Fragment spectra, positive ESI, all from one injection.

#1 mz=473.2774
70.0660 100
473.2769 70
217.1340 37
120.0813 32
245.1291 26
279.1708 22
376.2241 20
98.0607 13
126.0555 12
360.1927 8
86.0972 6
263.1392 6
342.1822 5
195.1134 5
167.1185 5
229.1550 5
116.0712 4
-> Likely formula C25H36N4O5 ([M+H]+, ion C25H37N4O5+). Class: Polypeptides. RT 685 s.
Annotated peaks: m/z 473.2769 C25H37N4O5+ (precursor); m/z 376.2241 C20H30N3O4+ (loss of C5H7NO); m/z 360.1927 C19H26N3O4+ (loss of C6H11NO); m/z 342.1822 C19H24N3O3+ (loss of C6H13NO2); m/z 279.1708 C15H23N2O3+ (loss of C10H14N2O2); m/z 263.1392 C14H19N2O3+; m/z 245.1291 C14H17N2O2+; m/z 229.1550 C11H21N2O3+; m/z 217.1340 C13H17N2O+; m/z 195.1134 C10H15N2O2+; m/z 167.1185 C9H15N2O+; m/z 126.0555 C6H8NO2+; m/z 120.0813 C8H10N+; m/z 116.0712 C5H10NO2+; m/z 98.0607 C5H8NO+; m/z 86.0972 C5H12N+; m/z 70.0660 C4H8N+
Chance of each structure for C25H36N4O5 [M+H]+: CC(C)CC(NC(=O)C(Cc1ccccc1)NC(=O)C1CCCN1C(=O)C1CCCN1)C(=O)O (in silico) 0.16; CCC(C)C(NC(=O)C(Cc1ccccc1)NC(=O)C1CCCN1C(=O)C1CCCN1)C(=O)O (in silico) 0.07; none of these 0.77

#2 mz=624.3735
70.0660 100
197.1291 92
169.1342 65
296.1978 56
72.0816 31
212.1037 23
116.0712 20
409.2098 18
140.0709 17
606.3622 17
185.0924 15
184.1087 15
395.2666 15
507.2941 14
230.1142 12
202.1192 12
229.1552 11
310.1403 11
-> Likely formula C29H49N7O8 ([M+H]+, ion C29H50N7O8+). Class: Carboxylic acids and derivatives. RT 686 s.
Annotated peaks: m/z 606.3622 C29H48N7O7+ (loss of H2O); m/z 507.2941 C24H39N6O6+ (loss of C5H11NO2); m/z 409.2098 C19H29N4O6+; m/z 395.2666 C20H35N4O4+; m/z 310.1403 C14H20N3O5+; m/z 296.1978 C15H26N3O3+; m/z 230.1142 C9H16N3O4+; m/z 229.1552 C11H21N2O3+; m/z 212.1037 C9H14N3O3+; m/z 202.1192 C8H16N3O3+; m/z 197.1291 C10H17N2O2+; m/z 185.0924 C8H13N2O3+; m/z 184.1087 C8H14N3O2+; m/z 169.1342 C9H17N2O+; m/z 140.0709 C7H10NO2+; m/z 116.0712 C5H10NO2+; m/z 72.0816 C4H10N+; m/z 70.0660 C4H8N+
Chance of each structure for C29H49N7O8 [M+H]+: CC(C)C1NC(=O)C(C(C)C)NC(=O)C(C(C)C)NC(=O)C2CCCN2C(=O)C(C(C)O)NC(=O)C(CCC(N)=O)NC1=O (in silico) 0.13; none of these 0.87

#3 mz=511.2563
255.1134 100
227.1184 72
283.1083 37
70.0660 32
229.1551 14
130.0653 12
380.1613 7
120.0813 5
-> Likely formula C27H34N4O6 ([M+H]+, ion C27H35N4O6+). RT 695 s.
Annotated peaks: m/z 380.1613 C21H22N3O4+ (loss of C6H13NO2); m/z 283.1083 C16H15N2O3+; m/z 255.1134 C15H15N2O2+; m/z 229.1551 C11H21N2O3+; m/z 227.1184 C14H15N2O+; m/z 130.0653 C9H8N+; m/z 120.0813 C8H10N+; m/z 70.0660 C4H8N+

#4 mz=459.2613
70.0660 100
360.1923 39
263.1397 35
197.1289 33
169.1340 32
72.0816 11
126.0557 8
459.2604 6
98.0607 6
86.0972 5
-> Likely formula C24H34N4O5 ([M+H]+, ion C24H35N4O5+). Class: Polypeptides. RT 695 s.
Annotated peaks: m/z 459.2604 C24H35N4O5+ (precursor); m/z 360.1923 C19H26N3O4+ (loss of C5H9NO); m/z 263.1397 C14H19N2O3+ (loss of C10H16N2O2); m/z 197.1289 C10H17N2O2+; m/z 169.1340 C9H17N2O+; m/z 126.0557 C6H8NO2+; m/z 98.0607 C5H8NO+; m/z 86.0972 C5H12N+; m/z 72.0816 C4H10N+; m/z 70.0660 C4H8N+
Chance of each structure for C24H34N4O5 [M+H]+: CC(C)C(N)C(=O)N1CCCC1C(=O)N1CCCC1C(=O)NC(Cc1ccccc1)C(=O)O (in silico) 0.22; none of these 0.78

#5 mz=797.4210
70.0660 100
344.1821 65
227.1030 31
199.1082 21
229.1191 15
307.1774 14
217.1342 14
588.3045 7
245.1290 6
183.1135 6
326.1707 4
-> Unassigned. RT 703 s.

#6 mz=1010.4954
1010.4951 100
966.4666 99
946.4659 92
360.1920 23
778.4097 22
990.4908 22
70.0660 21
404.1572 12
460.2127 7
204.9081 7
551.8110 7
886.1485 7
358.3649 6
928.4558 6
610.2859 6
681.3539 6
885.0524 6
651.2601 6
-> Unassigned. RT 705 s.

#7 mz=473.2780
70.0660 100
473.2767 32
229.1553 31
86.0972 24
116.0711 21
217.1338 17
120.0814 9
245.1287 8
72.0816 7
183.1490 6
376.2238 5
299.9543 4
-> Likely formula C25H36N4O5 ([M+H]+, ion C25H37N4O5+). Class: Polypeptides. RT 718 s.
Annotated peaks: m/z 473.2767 C25H37N4O5+ (precursor); m/z 376.2238 C20H30N3O4+ (loss of C5H7NO); m/z 245.1287 C14H17N2O2+; m/z 229.1553 C11H21N2O3+; m/z 217.1338 C13H17N2O+; m/z 183.1490 C10H19N2O+; m/z 120.0814 C8H10N+; m/z 116.0711 C5H10NO2+; m/z 86.0972 C5H12N+; m/z 72.0816 C4H10N+; m/z 70.0660 C4H8N+
Chance of each structure for C25H36N4O5 [M+H]+: CCC(C)C(NC(=O)C1CCCN1C(=O)C(Cc1ccccc1)NC(=O)C1CCCN1)C(=O)O (in silico) 0.16; CC(C)CC(NC(=O)C1CCCN1C(=O)C(Cc1ccccc1)NC(=O)C1CCCN1)C(=O)O (in silico) 0.05; none of these 0.79

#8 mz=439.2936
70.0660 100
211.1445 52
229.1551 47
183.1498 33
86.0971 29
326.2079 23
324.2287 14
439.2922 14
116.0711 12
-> Likely formula C22H38N4O5 ([M+H]+, ion C22H39N4O5+). RT 721 s.
Annotated peaks: m/z 439.2922 C22H39N4O5+ (precursor); m/z 326.2079 C16H28N3O4+ (loss of C6H11NO); m/z 324.2287 C17H30N3O3+ (loss of C5H9NO2); m/z 229.1551 C11H21N2O3+; m/z 211.1445 C11H19N2O2+; m/z 183.1498 C10H19N2O+; m/z 116.0711 C5H10NO2+; m/z 86.0971 C5H12N+; m/z 70.0660 C4H8N+
Chance of each structure for C22H38N4O5 [M+H]+: CC(C)CC(N)C(=O)N1CCCC1C(=O)N1CCCC1C(=O)NC(CC(C)C)C(=O)O 0.04; CCC(C)C(NC(=O)C1CCCN1C(=O)C1CCCN1C(=O)C(N)CC(C)C)C(=O)O (in silico) 0.04; CCC(C)C(N)C(=O)N1CCCC1C(=O)N1CCCC1C(=O)NC(C(=O)O)C(C)CC (in silico) 0.03; CCC(C)C(N)C(=O)N1CCCC1C(=O)N1CCCC1C(=O)NC(CC(C)C)C(=O)O (in silico) 0.03; none of these 0.86

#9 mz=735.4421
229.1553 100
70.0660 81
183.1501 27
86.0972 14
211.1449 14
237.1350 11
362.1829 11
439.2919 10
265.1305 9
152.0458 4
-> No confident match or formula. RT 727 s.

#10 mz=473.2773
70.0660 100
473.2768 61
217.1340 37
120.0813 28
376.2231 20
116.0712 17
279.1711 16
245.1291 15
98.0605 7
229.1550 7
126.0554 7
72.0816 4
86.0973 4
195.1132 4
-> Likely formula C25H36N4O5 ([M+H]+, ion C25H37N4O5+). RT 740 s.
Annotated peaks: m/z 473.2768 C25H37N4O5+ (precursor); m/z 279.1711 C15H23N2O3+ (loss of C10H14N2O2); m/z 245.1291 C14H17N2O2+; m/z 229.1550 C11H21N2O3+; m/z 217.1340 C13H17N2O+; m/z 195.1132 C10H15N2O2+; m/z 126.0554 C6H8NO2+; m/z 120.0813 C8H10N+; m/z 116.0712 C5H10NO2+; m/z 98.0605 C5H8NO+; m/z 86.0973 C5H12N+; m/z 72.0816 C4H10N+; m/z 70.0660 C4H8N+
Chance of each structure for C25H36N4O5 [M+H]+: CC(C)CC(NC(=O)C(Cc1ccccc1)NC(=O)C1CCCN1C(=O)C1CCCN1)C(=O)O (in silico) 0.16; CCC(C)C(NC(=O)C(Cc1ccccc1)NC(=O)C1CCCN1C(=O)C1CCCN1)C(=O)O (in silico) 0.07; none of these 0.77

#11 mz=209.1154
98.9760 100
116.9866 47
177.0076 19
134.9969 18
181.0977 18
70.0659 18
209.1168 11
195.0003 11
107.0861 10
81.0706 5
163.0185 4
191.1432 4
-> Unassigned. RT 746 s.

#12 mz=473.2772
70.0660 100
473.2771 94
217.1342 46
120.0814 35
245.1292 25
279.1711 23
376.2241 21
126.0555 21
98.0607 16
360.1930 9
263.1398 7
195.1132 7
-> Likely formula C25H36N4O5 ([M+H]+, ion C25H37N4O5+). Class: Polypeptides. RT 761 s.
Annotated peaks: m/z 473.2771 C25H37N4O5+ (precursor); m/z 376.2241 C20H30N3O4+ (loss of C5H7NO); m/z 360.1930 C19H26N3O4+ (loss of C6H11NO); m/z 279.1711 C15H23N2O3+ (loss of C10H14N2O2); m/z 263.1398 C14H19N2O3+; m/z 245.1292 C14H17N2O2+; m/z 217.1342 C13H17N2O+; m/z 195.1132 C10H15N2O2+; m/z 126.0555 C6H8NO2+; m/z 120.0814 C8H10N+; m/z 98.0607 C5H8NO+; m/z 70.0660 C4H8N+
Chance of each structure for C25H36N4O5 [M+H]+: CC(C)CC(NC(=O)C(Cc1ccccc1)NC(=O)C1CCCN1C(=O)C1CCCN1)C(=O)O (in silico) 0.16; CCC(C)C(NC(=O)C(Cc1ccccc1)NC(=O)C1CCCN1C(=O)C1CCCN1)C(=O)O (in silico) 0.07; none of these 0.77

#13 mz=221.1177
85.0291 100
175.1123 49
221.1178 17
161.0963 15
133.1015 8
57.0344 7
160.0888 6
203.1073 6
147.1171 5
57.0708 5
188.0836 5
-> Ion formula C13H17O3+; adduct and structure open. RT 827 s.
Annotated peaks: m/z 221.1178 C13H17O3+ (precursor); m/z 203.1073 C13H15O2+ (loss of H2O); m/z 175.1123 C12H15O+ (loss of CH2O2); m/z 161.0963 C11H13O+ (loss of C2H4O2); m/z 147.1171 C11H15+ (loss of C2H2O3); m/z 133.1015 C10H13+ (loss of C3H4O3); m/z 85.0291 C4H5O2+ (loss of C9H12O); m/z 57.0708 C4H9+ (loss of C9H8O3); m/z 57.0344 C3H5O+ (loss of C10H12O2)

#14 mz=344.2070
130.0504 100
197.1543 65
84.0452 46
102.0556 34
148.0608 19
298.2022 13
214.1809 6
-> Likely formula C17H29NO6 ([M+H]+, ion C17H30NO6+). Class: Carboxylic acids and derivatives. RT 836 s.
Annotated peaks: m/z 298.2022 C16H28NO4+ (loss of CH2O2); m/z 214.1809 C12H24NO2+ (loss of C5H6O4); m/z 197.1543 C12H21O2+ (loss of C5H9NO4); m/z 148.0608 C5H10NO4+ (loss of C12H20O2); m/z 130.0504 C5H8NO3+; m/z 102.0556 C4H8NO2+; m/z 84.0452 C4H6NO+
Chance of each structure for C17H29NO6 [M+H]+: CCCCCCCCCC(=O)CC(=O)NC(CCC(=O)O)C(=O)O (in silico) 0.19; 2-(2-oxododecanoylamino)pentanedioic acid, CCCCCCCCCCC(=O)C(=O)NC(CCC(=O)O)C(=O)O 0.05; none of these 0.76

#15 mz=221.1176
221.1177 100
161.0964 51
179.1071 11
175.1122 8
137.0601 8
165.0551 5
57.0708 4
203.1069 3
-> Likely formula C13H16O3 ([M+H]+, ion C13H17O3+). RT 858 s.
Annotated peaks: m/z 221.1177 C13H17O3+ (precursor); m/z 203.1069 C13H15O2+ (loss of H2O); m/z 179.1071 C11H15O2+ (loss of C2H2O); m/z 175.1122 C12H15O+ (loss of CH2O2); m/z 165.0551 C9H9O3+ (loss of C4H8); m/z 161.0964 C11H13O+ (loss of C2H4O2); m/z 137.0601 C8H9O2+ (loss of C5H8O); m/z 57.0708 C4H9+ (loss of C9H8O3)
Chance of each structure for C13H16O3 [M+H]+: CC(=O)C=CC12OC1(C)C=CC(=O)C2(C)C 0.15; 7-tert-butyl-1-oxaspiro[4.5]deca-6,9-diene-2,8-dione, CC(C)(C)C1=CC2(C=CC1=O)CCC(=O)O2 0.05; none of these 0.80

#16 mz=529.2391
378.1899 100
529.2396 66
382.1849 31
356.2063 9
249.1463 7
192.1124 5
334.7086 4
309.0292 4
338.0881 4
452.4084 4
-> No annotation. RT 858 s.

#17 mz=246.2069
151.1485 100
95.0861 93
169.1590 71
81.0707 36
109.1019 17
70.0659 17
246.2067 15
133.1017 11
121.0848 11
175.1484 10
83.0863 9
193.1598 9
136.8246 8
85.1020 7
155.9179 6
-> Likely formula C13H24O3 ([M+NH4]+, ion C13H28NO3+). RT 866 s.
Annotated peaks: m/z 246.2067 C13H28NO3+ (precursor); m/z 193.1598 C13H21O+ (loss of 2 H2O + NH3); m/z 175.1484 C13H19+ (loss of H9NO3); m/z 169.1590 C11H21O+ (loss of C2H7NO2); m/z 151.1485 C11H19+ (loss of C2H9NO3); m/z 133.1017 C10H13+ (loss of C3H15NO3); m/z 109.1019 C8H13+ (loss of C5H15NO3); m/z 95.0861 C7H11+ (loss of C6H17NO3); m/z 85.1020 C6H13+ (loss of C7H15NO3); m/z 83.0863 C6H11+ (loss of C7H17NO3); m/z 81.0707 C6H9+ (loss of C7H19NO3)
Chance of each structure for C13H24O3 [M+NH4]+: acetyl undecanoate, CCCCCCCCCCC(=O)OC(C)=O 0.24; 10-oxoundecyl acetate, CC(=O)CCCCCCCCCOC(C)=O 0.15; 11-oxoundecyl acetate, CC(=O)OCCCCCCCCCCC=O 0.10; CC(=O)CCCCCCCC(C)OC(C)=O (in silico) 0.03; none of these 0.48

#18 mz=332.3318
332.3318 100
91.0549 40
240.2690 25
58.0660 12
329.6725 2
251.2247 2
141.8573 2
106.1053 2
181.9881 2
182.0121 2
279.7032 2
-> [M]+ of C23H42N: Benzyl-dimethyl-tetradecylammonium, CCCCCCCCCCCCCC[N+](C)(C)Cc1ccccc1, or an isomer much like it. RT 883 s.
Annotated peaks: m/z 332.3318 C23H42N+ (precursor); m/z 240.2690 C16H34N+ (loss of C7H8); m/z 91.0549 C7H7+; m/z 58.0660 C3H8N+
Chance of each structure for C23H42N [M]+: Benzyl-dimethyl-tetradecylammonium, CCCCCCCCCCCCCC[N+](C)(C)Cc1ccccc1 0.95; none of these 0.05

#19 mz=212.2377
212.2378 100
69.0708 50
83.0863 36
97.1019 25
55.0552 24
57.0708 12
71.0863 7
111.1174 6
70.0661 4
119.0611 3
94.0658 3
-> Ion formula C14H30N+; adduct and structure open. RT 883 s.
Annotated peaks: m/z 212.2378 C14H30N+ (precursor); m/z 111.1174 C8H15+ (loss of C6H15N); m/z 97.1019 C7H13+ (loss of C7H17N); m/z 83.0863 C6H11+ (loss of C8H19N); m/z 71.0863 C5H11+ (loss of C9H19N); m/z 70.0661 C4H8N+ (loss of C10H22); m/z 69.0708 C5H9+ (loss of C9H21N); m/z 57.0708 C4H9+ (loss of C10H21N); m/z 55.0552 C4H7+ (loss of C10H23N)

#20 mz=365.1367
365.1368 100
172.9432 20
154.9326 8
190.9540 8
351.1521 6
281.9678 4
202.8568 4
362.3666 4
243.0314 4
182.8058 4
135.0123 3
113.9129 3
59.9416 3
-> Unknown. RT 884 s.

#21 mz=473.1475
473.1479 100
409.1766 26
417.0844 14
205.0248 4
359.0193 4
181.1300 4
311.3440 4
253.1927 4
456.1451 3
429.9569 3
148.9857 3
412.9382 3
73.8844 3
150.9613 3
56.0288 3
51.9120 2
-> No annotation. RT 885 s.

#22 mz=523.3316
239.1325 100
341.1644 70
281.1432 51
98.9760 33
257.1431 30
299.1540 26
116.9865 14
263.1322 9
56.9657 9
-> Not annotated. RT 902 s.

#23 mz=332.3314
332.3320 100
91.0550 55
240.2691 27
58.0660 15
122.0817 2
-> [M]+ of C23H42N: Benzyl-dimethyl-tetradecylammonium, CCCCCCCCCCCCCC[N+](C)(C)Cc1ccccc1, or an isomer much like it. RT 904 s.
Annotated peaks: m/z 332.3320 C23H42N+ (precursor); m/z 240.2691 C16H34N+ (loss of C7H8); m/z 91.0550 C7H7+; m/z 58.0660 C3H8N+
Chance of each structure for C23H42N [M]+: Benzyl-dimethyl-tetradecylammonium, CCCCCCCCCCCCCC[N+](C)(C)Cc1ccccc1 0.95; none of these 0.05

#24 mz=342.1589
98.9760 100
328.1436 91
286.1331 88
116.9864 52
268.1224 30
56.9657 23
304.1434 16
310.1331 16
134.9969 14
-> Not annotated. RT 908 s.

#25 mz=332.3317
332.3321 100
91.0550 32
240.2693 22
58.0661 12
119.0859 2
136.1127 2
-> [M]+ of C23H42N: Benzyl-dimethyl-tetradecylammonium, CCCCCCCCCCCCCC[N+](C)(C)Cc1ccccc1, or an isomer much like it. Class: Benzene and substituted derivatives. RT 924 s.
Annotated peaks: m/z 332.3321 C23H42N+ (precursor); m/z 240.2693 C16H34N+ (loss of C7H8); m/z 136.1127 C9H14N+ (loss of C14H28); m/z 119.0859 C9H11+; m/z 91.0550 C7H7+; m/z 58.0661 C3H8N+
Chance of each structure for C23H42N [M]+: Benzyl-dimethyl-tetradecylammonium, CCCCCCCCCCCCCC[N+](C)(C)Cc1ccccc1 0.95; none of these 0.05

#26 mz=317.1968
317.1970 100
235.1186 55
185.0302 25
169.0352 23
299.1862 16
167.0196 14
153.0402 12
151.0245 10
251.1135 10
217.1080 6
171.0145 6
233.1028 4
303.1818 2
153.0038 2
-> Unknown. RT 942 s.

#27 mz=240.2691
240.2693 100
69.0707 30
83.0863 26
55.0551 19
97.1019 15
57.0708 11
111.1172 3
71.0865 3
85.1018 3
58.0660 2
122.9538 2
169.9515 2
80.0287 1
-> Ion formula C16H34N+; adduct and structure open. RT 956 s.
Annotated peaks: m/z 240.2693 C16H34N+ (precursor); m/z 111.1172 C8H15+ (loss of C8H19N); m/z 97.1019 C7H13+ (loss of C9H21N); m/z 85.1018 C6H13+ (loss of C10H21N); m/z 83.0863 C6H11+ (loss of C10H23N); m/z 71.0865 C5H11+ (loss of C11H23N); m/z 69.0707 C5H9+ (loss of C11H25N); m/z 58.0660 C3H8N+ (loss of C13H26); m/z 57.0708 C4H9+ (loss of C12H25N); m/z 55.0551 C4H7+ (loss of C12H27N)

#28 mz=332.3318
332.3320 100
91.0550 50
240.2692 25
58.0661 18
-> [M]+ of C23H42N: Benzyl-dimethyl-tetradecylammonium, CCCCCCCCCCCCCC[N+](C)(C)Cc1ccccc1, or an isomer much like it. Class: Benzene and substituted derivatives. RT 966 s.
Annotated peaks: m/z 332.3320 C23H42N+ (precursor); m/z 240.2692 C16H34N+ (loss of C7H8); m/z 91.0550 C7H7+; m/z 58.0661 C3H8N+
Chance of each structure for C23H42N [M]+: Benzyl-dimethyl-tetradecylammonium, CCCCCCCCCCCCCC[N+](C)(C)Cc1ccccc1 0.97; none of these 0.03

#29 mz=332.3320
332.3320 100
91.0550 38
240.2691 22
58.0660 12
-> [M]+ of C23H42N: Benzyl-dimethyl-tetradecylammonium, CCCCCCCCCCCCCC[N+](C)(C)Cc1ccccc1, or an isomer much like it. Class: Benzene and substituted derivatives. RT 986 s.
Annotated peaks: m/z 332.3320 C23H42N+ (precursor); m/z 240.2691 C16H34N+ (loss of C7H8); m/z 91.0550 C7H7+; m/z 58.0660 C3H8N+
Chance of each structure for C23H42N [M]+: Benzyl-dimethyl-tetradecylammonium, CCCCCCCCCCCCCC[N+](C)(C)Cc1ccccc1 0.97; none of these 0.03

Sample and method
Organism: Pseudomonas donghuensis
Instrument: Q Exactive
Preparation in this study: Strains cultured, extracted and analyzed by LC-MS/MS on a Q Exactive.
Strain: HYS
Study: Tiny Earth JGI strains Batch 1
